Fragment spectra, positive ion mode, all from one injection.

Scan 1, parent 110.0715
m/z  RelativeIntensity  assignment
110.0715  1000  C5H8N3+ (precursor)
69.0453  171  C3H5N2+ loss of C2H3N
68.0500  142  C4H6N+ loss of CH2N2
88.0046  117
97.0098  78
70.0657  69  C4H8N+ loss of CN2
83.0608  64  C4H7N2+ loss of HCN
82.0656  62
67.0548  45
93.0448  38  C5H5N2+ loss of NH3
55.0550  34  C4H7+ loss of CHN3
108.0562  28
89.0023  28
98.0076  26
65.0391  24
56.0501  23  C3H6N+ loss of C2H2N2
80.0499  20
81.0452  20  C4H5N2+ loss of CH3N
83.0496  20
81.0705  17
93.0703  16
84.0811  16
108.0684  16
67.0422  16
82.0530  16
87.0045  15
54.0345  13  C3H4N+ loss of C2H4N2
108.0806  12
94.0652  8
55.0186  8
95.0607  8
95.0244  7
84.0447  7
67.0296  6
Annotation?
The ion is C5H8N3+. RT 276 s.

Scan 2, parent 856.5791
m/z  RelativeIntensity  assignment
184.0731  1000
86.0968  708  C5H12N+
146.9815  317  C2H5NaO4P+
673.5133  235
124.9997  177
797.5093  126  C45H75NaO8P+ loss of C3H9N
71.0734  112
674.5167  102
67.0548  100  C5H7+
91.0545  86  C7H7+
856.5767  86  C48H84NNaO8P+ (precursor)
81.0703  80  C6H9+
79.0548  75  C6H7+
95.0858  54  C7H11+
105.0701  53  C8H9+
71.0859  50  C5H11+
60.0815  44  C3H10N+
798.5146  31
What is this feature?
The ion is C48H84NNaO8P+. Class: Glycerophospholipids. Another ion of the same compound would help confirm this. RT 276 s.

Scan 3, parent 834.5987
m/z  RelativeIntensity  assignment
184.0731  1000  C5H15NO4P+
86.0968  287  C5H12N+
124.9998  209  C2H6O4P+
60.0814  54  C3H10N+
185.0767  41
98.9844  35
71.0735  33
Identity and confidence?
phosphatidylcholine; PC 40:6; C48H84NO8P; [M+H]+. Sum composition; the individual chains are not resolved. RT 277 s.

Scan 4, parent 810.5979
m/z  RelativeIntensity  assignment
184.0731  1000  C5H15NO4P+
86.0968  332  C5H12N+
124.9998  245  C2H6O4P+
60.0814  67  C3H10N+
185.0767  58
71.0735  40
98.9845  40
What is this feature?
PC 38:4, C46H84NO8P, [M+H]+; phosphatidylcholine by its class-specific fragments. RT 277 s.

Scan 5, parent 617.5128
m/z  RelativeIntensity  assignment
81.0703  1000  C6H9+
67.0548  827  C5H7+
617.5081  811  C39H69O5+ (precursor)
95.0859  788  C7H11+
264.2680  554
93.0703  461  C7H9+
79.0546  443  C6H7+
69.0704  432  C5H9+
57.0707  386  C4H9+
55.0549  351  C4H7+
91.0545  328  C7H7+
119.0857  298  C9H11+
109.1015  286  C8H13+
83.0860  285  C6H11+
107.0856  281  C8H11+
121.1011  278  C9H13+
105.0702  257  C8H9+
287.2363  128
97.1017  127  C7H13+
135.1167  123  C10H15+
71.0860  121  C5H11+
145.1006  117  C11H13+
131.0851  104  C10H11+
123.1165  102  C9H15+
313.2724  93
82.0656  89
599.5120  88
339.2926  76
57.0341  75  C3H5O+
133.1015  72  C10H13+
262.2534  69
171.1171  69
147.1168  68  C11H15+
149.1320  66  C11H17+
203.1770  61
185.1321  59
What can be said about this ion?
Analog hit: DG 36:2 | [M+H]+ | delta -4.0313 | -H4. Formula C39H68O5, [M+H]+. Treat the relationship as a lead only. RT 278 s.

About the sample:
Source: Mus musculus
Instrument: Q Exactive Plus
Study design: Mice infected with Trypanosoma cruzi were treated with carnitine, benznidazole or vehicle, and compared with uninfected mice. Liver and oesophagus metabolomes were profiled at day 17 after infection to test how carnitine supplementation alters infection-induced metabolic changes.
Treatment: infected, vehicle (water)
Method: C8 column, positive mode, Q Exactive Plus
Time: 17 days after infection
Health: acute Chagas disease
Strain: C3H/HeJ
Material: liver
Data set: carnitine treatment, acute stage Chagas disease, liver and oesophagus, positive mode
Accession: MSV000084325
